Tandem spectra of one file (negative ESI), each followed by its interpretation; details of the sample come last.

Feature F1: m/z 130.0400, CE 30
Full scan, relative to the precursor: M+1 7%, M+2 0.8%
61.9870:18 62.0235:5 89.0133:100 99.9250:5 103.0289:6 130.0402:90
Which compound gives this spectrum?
Ion formula C7H4N3-; adduct and structure open. Observed at 0.9 min.

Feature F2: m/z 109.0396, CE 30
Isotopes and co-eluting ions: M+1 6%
50.0023:6[C3N- loss of C2H5NO] 58.0285:10 67.0289:100[C3H3N2- loss of C2H2O] 82.0285:22[C4H4NO- loss of HCN] 109.0396:43[precursor]
Identity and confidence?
Likely formula C5H6N2O ([M-H]-, ion C5H5N2O-). Observed at 1.0 min.
Possible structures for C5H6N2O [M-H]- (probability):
  N-[(Z)-2-cyanoethenyl]acetamide, CC(=O)NC=CC#N (0.50)
  N-(1-cyanoethenyl)acetamide, C=C(C#N)NC(C)=O (0.12)
  1-Acetylimidazole, CC(=O)n1ccnc1 (0.04)
  none of these (0.34)

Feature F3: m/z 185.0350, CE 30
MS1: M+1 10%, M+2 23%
65.9973:1[C3NO-] 141.0443:1[C9H5N2- loss of CO2] 142.0288:12 185.0350:100[precursor]
Annotation?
Likely formula C10H6N2O2 ([M-H]-, ion C10H5N2O2-). Observed at 1.3 min.

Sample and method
Species: Arabidopsis thaliana
Acquired on: Thermo Q Exactive HF hybrid Orbitrap
Preparation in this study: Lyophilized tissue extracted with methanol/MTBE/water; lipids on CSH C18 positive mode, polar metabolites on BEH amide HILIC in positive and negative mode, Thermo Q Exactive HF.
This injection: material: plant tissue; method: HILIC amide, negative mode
Dataset: Arabidopsis Nit1 knockout metabolomics
